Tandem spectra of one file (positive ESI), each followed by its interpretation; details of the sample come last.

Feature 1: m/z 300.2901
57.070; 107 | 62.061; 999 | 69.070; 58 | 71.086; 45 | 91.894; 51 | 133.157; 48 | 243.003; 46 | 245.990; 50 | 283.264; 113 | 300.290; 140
Lipid: NAE 16:0 (C18H37NO2, [M+H]+). The spectrum gives chain length, not branching or attachment site. Observed at 6.1 min.
Peak formulas, by exact mass: 300.290: precursor | 283.264: C18H35O2+ | 71.086: C5H11+ | 69.070: C5H9+ | 62.061: C2H8NO+ | 57.070: C4H9+

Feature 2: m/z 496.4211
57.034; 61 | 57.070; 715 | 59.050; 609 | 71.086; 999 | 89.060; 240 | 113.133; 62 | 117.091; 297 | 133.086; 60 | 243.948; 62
Likely formula C26H54O7 ([M+NH4]+, ion C26H58NO7+). Estimated probability 0.96. Observed at 6.3 min.
Ranked candidates for C26H54O7 [M+NH4]+: CCCCCCCCOCC(C)OCC(C)OCC(C)OCC(C)OCC(C)OCC(C)O (in silico) 0.14 | CCCCC(CC)COCC(C)OCC(C)OCC(C)OCC(C)OCC(C)OCC(C)O (in silico) 0.06 | CCCCCCCCOC(C)COC(C)COC(C)COC(C)COC(C)COC(C)CO 0.04 | not listed 0.76
Peak formulas, by exact mass: 117.091: C6H13O2+ | 113.133: C8H17+ | 71.086: C5H11+ | 59.050: C3H7O+ | 57.070: C4H9+ | 57.034: C3H5O+

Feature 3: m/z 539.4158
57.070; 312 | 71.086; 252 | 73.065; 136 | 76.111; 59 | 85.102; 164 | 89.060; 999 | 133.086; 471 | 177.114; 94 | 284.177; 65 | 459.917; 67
Likely formula C28H58O9 ([M+H]+, ion C28H59O9+). Class: Organooxygen compounds. Estimated probability 0.98. Observed at 5.9 min.
Ranked candidates for C28H58O9 [M+H]+: Octaethylene glycol monododecyl ether, CCCCCCCCCCCCOCCOCCOCCOCCOCCOCCOCCOCCO 0.56 | not listed 0.44
Peak formulas, by exact mass: 133.086: C6H13O3+ | 89.060: C4H9O2+ | 85.102: C6H13+ | 73.065: C4H9O+ | 71.086: C5H11+ | 57.070: C4H9+

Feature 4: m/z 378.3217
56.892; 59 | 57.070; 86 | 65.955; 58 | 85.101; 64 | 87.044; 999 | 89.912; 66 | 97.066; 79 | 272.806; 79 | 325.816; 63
The ion is C20H44NO5+. Estimated probability 0.90. Observed at 6.6 min.
Peak formulas, by exact mass: 97.066: C6H9O+ | 87.044: C4H7O2+ | 85.101: C6H13+ | 57.070: C4H9+

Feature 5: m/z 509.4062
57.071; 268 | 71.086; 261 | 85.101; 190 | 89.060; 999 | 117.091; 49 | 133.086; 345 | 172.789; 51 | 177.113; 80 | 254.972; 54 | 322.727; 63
Likely formula C27H56O8 ([M+H]+, ion C27H57O8+). Estimated probability 0.97. Observed at 6.2 min.
Ranked candidates for C27H56O8 [M+H]+: CCCCCCCCCCCCCOCCOCCOCCOCCOCCOCCOCCO 0.30 | CC(C)CCCCCCCCCCOCCOCCOCCOCCOCCOCCOCCO 0.10 | not listed 0.60
Peak formulas, by exact mass: 117.091: C6H13O2+ | 85.101: C6H13+ | 71.086: C5H11+ | 57.071: C4H9+

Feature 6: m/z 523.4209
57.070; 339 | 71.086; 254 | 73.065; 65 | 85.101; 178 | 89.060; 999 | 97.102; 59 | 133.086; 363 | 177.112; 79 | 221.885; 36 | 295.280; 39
Likely formula C28H58O8 ([M+H]+, ion C28H59O8+). Estimated probability 0.97. Observed at 6.5 min.
Ranked candidates for C28H58O8 [M+H]+: CCCCCCCCCCCCCCOCCOCCOCCOCCOCCOCCOCCO 0.48 | CCCCCCCCCCCC(C)COCCOCCOCCOCCOCCOCCOCCO (in silico) 0.03 | not listed 0.49
Peak formulas, by exact mass: 97.102: C7H13+ | 85.101: C6H13+ | 73.065: C4H9O+ | 71.086: C5H11+ | 57.070: C4H9+

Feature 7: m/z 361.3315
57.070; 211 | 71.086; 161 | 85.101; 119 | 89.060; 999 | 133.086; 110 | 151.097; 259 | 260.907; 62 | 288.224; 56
The ion is C21H45O4+. Class: Organooxygen compounds. May be an in-source fragment. Estimated probability 0.99. Observed at 6.2 min.
Peak formulas, by exact mass: 151.097: C6H15O4+ | 85.101: C6H13+ | 71.086: C5H11+ | 57.070: C4H9+

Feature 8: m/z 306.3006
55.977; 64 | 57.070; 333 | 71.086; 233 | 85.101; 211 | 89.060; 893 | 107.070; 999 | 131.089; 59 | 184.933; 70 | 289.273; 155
Likely formula C17H36O3 ([M+NH4]+, ion C17H40NO3+). Class: Organooxygen compounds. Estimated probability 0.96. Observed at 6.3 min.
Peak formulas, by exact mass: 289.273: C17H37O3+ | 107.070: C4H11O3+ | 85.101: C6H13+ | 71.086: C5H11+ | 57.070: C4H9+

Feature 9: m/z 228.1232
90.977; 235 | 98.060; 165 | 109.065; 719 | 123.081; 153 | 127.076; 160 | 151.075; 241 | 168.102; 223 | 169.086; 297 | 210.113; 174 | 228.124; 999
The ion is C11H18NO4+. Estimated probability 0.98. Observed at 10.2 min.
Peak formulas, by exact mass: 228.124: precursor | 210.113: C11H16NO3+ | 169.086: C9H13O3+ | 168.102: C9H14NO2+ | 151.075: C9H11O2+ | 127.076: C7H11O2+ | 123.081: C8H11O+ | 109.065: C7H9O+ | 98.060: C5H8NO+

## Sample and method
Sample origin: Homo sapiens
MS platform: Q Exactive
Run details: material: skin swab
Study: Pharm vs Control Skin study
